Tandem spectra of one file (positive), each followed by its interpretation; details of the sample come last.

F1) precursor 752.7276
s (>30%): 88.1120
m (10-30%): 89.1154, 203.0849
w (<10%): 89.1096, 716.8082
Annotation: Ion formula C51H94NO2+; adduct and structure open. Estimated probability 0.97. tR 766 s. Collision energy 21.

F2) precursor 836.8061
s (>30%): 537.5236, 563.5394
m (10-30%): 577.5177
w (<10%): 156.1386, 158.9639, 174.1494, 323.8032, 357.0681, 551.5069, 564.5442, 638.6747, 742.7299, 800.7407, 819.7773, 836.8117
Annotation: Tentative composition C53H106NO5+. tR 768 s. Collision energy 21.
Annotated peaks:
- 156.1386: C9H18NO+
- 174.1494: C9H20NO2+
- 537.5236: C35H69O3+
- 563.5394: C37H71O3+
- 742.7299: C46H96NO5+
- 836.8117: precursor

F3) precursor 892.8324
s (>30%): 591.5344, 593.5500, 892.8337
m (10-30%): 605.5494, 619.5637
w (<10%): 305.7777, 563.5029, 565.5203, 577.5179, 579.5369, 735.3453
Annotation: triacylglycerol; TG 53:1; C56H106O6; [M+NH4]+. tR 771 s. Collision energy 21.
Annotated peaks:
- 563.5029: C36H67O4+
- 565.5203: C36H69O4+
- 577.5179: C37H69O4+
- 591.5344: C38H71O4+
- 593.5500: C38H73O4+
- 605.5494: C39H73O4+
- 892.8337: precursor

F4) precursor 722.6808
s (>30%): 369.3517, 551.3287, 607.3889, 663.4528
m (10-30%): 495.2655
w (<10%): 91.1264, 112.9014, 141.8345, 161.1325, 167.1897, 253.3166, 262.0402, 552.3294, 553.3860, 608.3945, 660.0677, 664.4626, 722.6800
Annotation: Lipid: CE 22:2 (C49H84O2, [M+NH4]+). tR 771 s. Collision energy 21.
Annotated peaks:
- 161.1325: C12H17+
- 369.3517: C27H45+
- 722.6800: precursor

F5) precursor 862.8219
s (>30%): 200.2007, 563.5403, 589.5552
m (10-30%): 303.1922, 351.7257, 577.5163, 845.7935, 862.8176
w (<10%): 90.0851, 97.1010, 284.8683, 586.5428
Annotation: Ion formula C55H108NO5+; adduct and structure open. Likely class: Glycerolipids. Estimated probability 1.00. tR 773 s. Collision energy 21.
Annotated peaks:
- 97.1010: C7H13+
- 200.2007: C12H26NO+
- 563.5403: C37H71O3+
- 589.5552: C39H73O3+
- 845.7935: C55H105O5+
- 862.8176: precursor

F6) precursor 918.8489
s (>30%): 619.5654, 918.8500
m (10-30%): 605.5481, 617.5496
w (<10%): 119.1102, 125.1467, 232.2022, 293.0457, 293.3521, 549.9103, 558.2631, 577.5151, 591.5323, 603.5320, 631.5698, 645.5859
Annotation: triacylglycerol; TG 55:2; C58H108O6; [M+NH4]+. Sum composition; the individual chains are not resolved. tR 775 s. Collision energy 21.
Annotated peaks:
- 617.5496: C40H73O4+
- 619.5654: C40H75O4+
- 918.8500: precursor

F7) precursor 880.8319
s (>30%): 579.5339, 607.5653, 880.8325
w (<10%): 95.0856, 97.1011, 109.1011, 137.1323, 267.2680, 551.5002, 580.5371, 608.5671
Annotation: [M+NH4]+ of TG 52:0, C55H106O6 (rule-based lipid annotation). tR 775 s. Collision energy 21.
Annotated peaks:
- 579.5339: C37H71O4+
- 607.5653: C39H75O4+
- 880.8325: precursor

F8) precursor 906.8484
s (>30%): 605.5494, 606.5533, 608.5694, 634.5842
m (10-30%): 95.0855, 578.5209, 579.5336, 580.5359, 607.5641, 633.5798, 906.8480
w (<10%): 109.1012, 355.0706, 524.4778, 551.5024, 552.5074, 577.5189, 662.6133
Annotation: Level 3: TG 54:1 | C57H108O6 | [M+NH4]+. Only the total of carbons and double bonds is known. tR 779 s. Collision energy 21.
Annotated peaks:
- 95.0855: C7H11+
- 109.1012: C8H13+
- 551.5024: C35H67O4+
- 577.5189: C37H69O4+
- 579.5336: C37H71O4+
- 605.5494: C39H73O4+
- 607.5641: C39H75O4+
- 633.5798: C41H77O4+
- 906.8480: precursor

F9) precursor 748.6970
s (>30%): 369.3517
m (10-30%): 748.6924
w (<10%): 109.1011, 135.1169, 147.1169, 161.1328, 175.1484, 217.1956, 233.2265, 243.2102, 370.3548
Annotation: CE 24:3, C51H86O2, [M+NH4]+; cholesteryl ester by its class-specific fragments. tR 780 s. Collision energy 21.
Annotated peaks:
- 161.1328: C12H17+
- 175.1484: C13H19+
- 369.3517: C27H45+
- 748.6924: precursor

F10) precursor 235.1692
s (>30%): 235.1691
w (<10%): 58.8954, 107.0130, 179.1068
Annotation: Ion formula C15H23O2+; adduct and structure open. Estimated probability 0.98. tR 782 s. Collision energy 21.
Annotated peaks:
- 179.1068: C11H15O2+
- 235.1691: precursor

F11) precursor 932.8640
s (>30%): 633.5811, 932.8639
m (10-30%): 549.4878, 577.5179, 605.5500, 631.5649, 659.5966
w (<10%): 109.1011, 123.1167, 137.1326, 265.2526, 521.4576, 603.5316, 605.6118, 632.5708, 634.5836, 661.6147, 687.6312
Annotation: Level 3: TG 56:2 | C59H110O6 | [M+NH4]+. tR 784 s. Collision energy 21.
Annotated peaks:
- 109.1011: C8H13+
- 123.1167: C9H15+
- 265.2526: C18H33O+
- 521.4576: C33H61O4+
- 549.4878: C35H65O4+
- 577.5179: C37H69O4+
- 605.5500: C39H73O4+
- 631.5649: C41H75O4+
- 633.5811: C41H77O4+
- 659.5966: C43H79O4+
- 661.6147: C43H81O4+
- 932.8639: precursor

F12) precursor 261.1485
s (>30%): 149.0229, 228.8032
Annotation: Ion formula C16H21O3+; adduct and structure open. Another ion of the same compound would help confirm this. Estimated probability 0.97. tR 785 s. Collision energy 21.
Annotated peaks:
- 149.0229: C8H5O3+

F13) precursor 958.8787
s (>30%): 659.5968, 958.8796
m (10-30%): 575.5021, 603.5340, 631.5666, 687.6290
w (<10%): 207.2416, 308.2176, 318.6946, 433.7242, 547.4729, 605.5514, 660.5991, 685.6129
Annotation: Lipid: TG 58:3 (C61H112O6, [M+NH4]+). tR 788 s. Collision energy 21.
Annotated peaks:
- 547.4729: C35H63O4+
- 575.5021: C37H67O4+
- 603.5340: C39H71O4+
- 631.5666: C41H75O4+
- 659.5968: C43H79O4+
- 685.6129: C45H81O4+
- 687.6290: C45H83O4+
- 958.8796: precursor

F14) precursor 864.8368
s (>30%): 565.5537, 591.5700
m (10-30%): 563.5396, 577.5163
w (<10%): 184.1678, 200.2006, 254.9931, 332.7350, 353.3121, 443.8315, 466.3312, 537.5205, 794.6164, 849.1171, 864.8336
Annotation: Tentative composition C55H110NO5+. tR 792 s. Collision energy 21.
Annotated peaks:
- 200.2006: C12H26NO+
- 563.5396: C37H71O3+
- 565.5537: C37H73O3+
- 591.5700: C39H75O3+
- 864.8336: precursor

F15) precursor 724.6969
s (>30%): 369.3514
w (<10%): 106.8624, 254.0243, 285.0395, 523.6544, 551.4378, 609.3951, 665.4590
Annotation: CE 22:1, C49H86O2, [M+NH4]+; cholesteryl ester by its class-specific fragments. tR 792 s. Collision energy 21.
Annotated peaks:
- 369.3514: C27H45+

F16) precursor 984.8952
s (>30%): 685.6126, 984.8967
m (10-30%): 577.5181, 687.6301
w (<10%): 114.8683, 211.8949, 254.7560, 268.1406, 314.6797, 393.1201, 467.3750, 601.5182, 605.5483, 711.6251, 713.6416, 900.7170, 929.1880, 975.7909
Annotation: Level 3: TG 60:4 | C63H114O6 | [M+NH4]+. tR 798 s. Collision energy 21.
Annotated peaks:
- 467.3750: C31H49NO2+•
- 577.5181: C37H69O4+
- 601.5182: C39H69O4+
- 685.6126: C45H81O4+
- 687.6301: C45H83O4+
- 984.8967: precursor

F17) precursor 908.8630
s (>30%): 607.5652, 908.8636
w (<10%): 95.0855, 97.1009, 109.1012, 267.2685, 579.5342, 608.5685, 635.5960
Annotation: Lipid: TG 54:0 (C57H110O6, [M+NH4]+). tR 800 s. Collision energy 21.
Annotated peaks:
- 579.5342: C37H71O4+
- 607.5652: C39H75O4+
- 635.5960: C41H79O4+
- 908.8636: precursor

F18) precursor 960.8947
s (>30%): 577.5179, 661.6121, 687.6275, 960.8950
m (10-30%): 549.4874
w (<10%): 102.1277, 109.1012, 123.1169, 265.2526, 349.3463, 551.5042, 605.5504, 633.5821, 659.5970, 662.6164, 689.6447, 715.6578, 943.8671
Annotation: triacylglycerol; TG 58:2; C61H114O6; [M+NH4]+. tR 805 s. Collision energy 21.
Annotated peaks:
- 102.1277: C6H16N+
- 109.1012: C8H13+
- 123.1169: C9H15+
- 265.2526: C18H33O+
- 349.3463: C24H45O+
- 549.4874: C35H65O4+
- 551.5042: C35H67O4+
- 577.5179: C37H69O4+
- 605.5504: C39H73O4+
- 633.5821: C41H77O4+
- 659.5970: C43H79O4+
- 661.6121: C43H81O4+
- 687.6275: C45H83O4+
- 689.6447: C45H85O4+
- 715.6578: C47H87O4+
- 943.8671: C61H115O6+
- 960.8950: precursor

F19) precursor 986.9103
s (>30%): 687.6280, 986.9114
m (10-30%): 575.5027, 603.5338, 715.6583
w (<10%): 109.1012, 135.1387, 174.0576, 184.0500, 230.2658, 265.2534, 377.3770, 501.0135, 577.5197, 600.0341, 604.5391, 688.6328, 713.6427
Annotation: [M+NH4]+ of TG 60:3, C63H116O6 (rule-based lipid annotation). tR 810 s. Collision energy 21.
Annotated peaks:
- 265.2534: C18H33O+
- 575.5027: C37H67O4+
- 577.5197: C37H69O4+
- 603.5338: C39H71O4+
- 687.6280: C45H83O4+
- 713.6427: C47H85O4+
- 715.6583: C47H87O4+
- 986.9114: precursor

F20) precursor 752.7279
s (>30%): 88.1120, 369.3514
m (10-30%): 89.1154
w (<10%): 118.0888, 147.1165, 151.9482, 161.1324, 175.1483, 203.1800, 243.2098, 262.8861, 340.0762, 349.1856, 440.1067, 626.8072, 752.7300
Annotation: Ion formula C51H94NO2+; adduct and structure open. Likely class: Steroids and steroid derivatives. Estimated probability 1.00. tR 818 s. Collision energy 21.
Annotated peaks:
- 369.3514: C27H45+
- 752.7300: precursor

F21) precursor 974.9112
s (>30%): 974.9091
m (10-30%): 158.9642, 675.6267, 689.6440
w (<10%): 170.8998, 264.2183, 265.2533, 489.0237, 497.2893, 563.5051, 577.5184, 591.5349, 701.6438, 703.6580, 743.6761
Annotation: Level 3: TG 59:2 | C62H116O6 | [M+NH4]+. tR 821 s. Collision energy 21.
Annotated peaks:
- 265.2533: C18H33O+
- 577.5184: C37H69O4+
- 591.5349: C38H71O4+
- 675.6267: C44H83O4+
- 689.6440: C45H85O4+
- 701.6438: C46H85O4+
- 703.6580: C46H87O4+
- 974.9091: precursor

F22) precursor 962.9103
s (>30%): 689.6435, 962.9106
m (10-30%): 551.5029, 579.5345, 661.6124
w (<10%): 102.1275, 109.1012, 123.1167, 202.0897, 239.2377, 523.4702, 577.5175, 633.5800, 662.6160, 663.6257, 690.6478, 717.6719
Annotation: triacylglycerol; TG 58:1; C61H116O6; [M+NH4]+. tR 825 s. Collision energy 21.
Annotated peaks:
- 109.1012: C8H13+
- 551.5029: C35H67O4+
- 577.5175: C37H69O4+
- 579.5345: C37H71O4+
- 661.6124: C43H81O4+
- 689.6435: C45H85O4+
- 962.9106: precursor

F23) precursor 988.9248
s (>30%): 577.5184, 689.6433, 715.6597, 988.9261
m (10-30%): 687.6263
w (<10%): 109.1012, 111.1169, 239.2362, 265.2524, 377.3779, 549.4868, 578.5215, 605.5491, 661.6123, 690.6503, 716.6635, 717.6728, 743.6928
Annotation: Lipid: TG 60:2 (C63H118O6, [M+NH4]+). tR 828 s. Collision energy 21.
Annotated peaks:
- 109.1012: C8H13+
- 111.1169: C8H15+
- 265.2524: C18H33O+
- 377.3779: C26H49O+
- 549.4868: C35H65O4+
- 577.5184: C37H69O4+
- 605.5491: C39H73O4+
- 661.6123: C43H81O4+
- 689.6433: C45H85O4+
- 715.6597: C47H87O4+
- 743.6928: C49H91O4+
- 988.9261: precursor

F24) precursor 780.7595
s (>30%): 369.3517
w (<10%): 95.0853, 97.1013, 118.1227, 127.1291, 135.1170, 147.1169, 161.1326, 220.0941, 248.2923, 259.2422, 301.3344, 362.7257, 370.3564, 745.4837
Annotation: Ion formula C53H98NO2+; adduct and structure open. Likely class: Steroids and steroid derivatives. Estimated probability 1.00. tR 843 s. Collision energy 21.
Annotated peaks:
- 369.3517: C27H45+

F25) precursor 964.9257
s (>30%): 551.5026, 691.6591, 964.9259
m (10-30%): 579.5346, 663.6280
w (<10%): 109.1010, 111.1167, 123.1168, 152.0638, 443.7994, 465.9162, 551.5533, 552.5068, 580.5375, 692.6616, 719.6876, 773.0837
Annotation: [M+NH4]+ of TG 58:0, C61H118O6 (rule-based lipid annotation). tR 846 s. Collision energy 21.
Annotated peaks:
- 551.5026: C35H67O4+
- 579.5346: C37H71O4+
- 663.6280: C43H83O4+
- 691.6591: C45H87O4+
- 964.9259: precursor

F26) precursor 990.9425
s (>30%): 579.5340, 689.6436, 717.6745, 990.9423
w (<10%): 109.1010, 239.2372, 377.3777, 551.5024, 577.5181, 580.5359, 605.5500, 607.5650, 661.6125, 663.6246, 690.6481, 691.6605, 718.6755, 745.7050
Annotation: Level 3: TG 60:1 | C63H120O6 | [M+NH4]+. Only the total of carbons and double bonds is known. tR 847 s. Collision energy 21.
Annotated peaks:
- 109.1010: C8H13+
- 239.2372: C16H31O+
- 551.5024: C35H67O4+
- 577.5181: C37H69O4+
- 579.5340: C37H71O4+
- 605.5500: C39H73O4+
- 607.5650: C39H75O4+
- 661.6125: C43H81O4+
- 689.6436: C45H85O4+
- 691.6605: C45H87O4+
- 717.6745: C47H89O4+
- 745.7050: C49H93O4+
- 990.9423: precursor

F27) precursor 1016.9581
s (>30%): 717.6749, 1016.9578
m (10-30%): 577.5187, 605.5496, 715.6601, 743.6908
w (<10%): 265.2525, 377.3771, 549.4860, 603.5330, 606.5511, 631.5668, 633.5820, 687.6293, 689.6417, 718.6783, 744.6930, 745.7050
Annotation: Level 3: TG 62:2 | C65H122O6 | [M+NH4]+. Only the total of carbons and double bonds is known. tR 851 s. Collision energy 21.
Annotated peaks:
- 265.2525: C18H33O+
- 377.3771: C26H49O+
- 577.5187: C37H69O4+
- 603.5330: C39H71O4+
- 605.5496: C39H73O4+
- 631.5668: C41H75O4+
- 687.6293: C45H83O4+
- 715.6601: C47H87O4+
- 717.6749: C47H89O4+
- 743.6908: C49H91O4+
- 745.7050: C49H93O4+
- 1016.9578: precursor

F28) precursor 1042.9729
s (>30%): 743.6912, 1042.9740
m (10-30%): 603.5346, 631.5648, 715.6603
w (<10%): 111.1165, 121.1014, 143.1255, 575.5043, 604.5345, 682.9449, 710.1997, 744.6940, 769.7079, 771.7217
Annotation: Likely formula C67H124O6 ([M+NH4]+, ion C67H128NO6+). Likely class: Glycerolipids. Estimated probability 0.98. tR 854 s. Collision energy 21.
Annotated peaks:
- 111.1165: C8H15+
- 121.1014: C9H13+
- 575.5043: C37H67O4+
- 603.5346: C39H71O4+
- 631.5648: C41H75O4+
- 715.6603: C47H87O4+
- 743.6912: C49H91O4+
- 769.7079: C51H93O4+
- 771.7217: C51H95O4+
- 1042.9740: precursor

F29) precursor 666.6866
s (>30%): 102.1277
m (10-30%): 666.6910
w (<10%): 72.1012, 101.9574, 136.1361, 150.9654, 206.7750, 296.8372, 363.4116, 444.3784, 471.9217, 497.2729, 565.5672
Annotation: Not annotated. tR 867 s. Collision energy 21.

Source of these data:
Source: Homo sapiens; human cytomegalovirus
Mass spectrometer: Thermo Orbitrap Exploris 240
Preparation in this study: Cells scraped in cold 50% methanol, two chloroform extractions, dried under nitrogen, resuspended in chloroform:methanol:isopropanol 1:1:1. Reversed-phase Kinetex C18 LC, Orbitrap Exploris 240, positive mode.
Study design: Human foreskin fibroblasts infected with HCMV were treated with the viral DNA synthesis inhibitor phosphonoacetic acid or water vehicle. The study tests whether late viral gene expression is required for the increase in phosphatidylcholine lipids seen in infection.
Run details: material: cultured primary fibroblast cells; treatment: HCMV infection with phosphonoacetic acid; method: positive mode, reversed phase C18; time: 72 hours post infection; dose: 100 ug/mL; strain: primary human foreskin fibroblasts (HFF)
Dataset: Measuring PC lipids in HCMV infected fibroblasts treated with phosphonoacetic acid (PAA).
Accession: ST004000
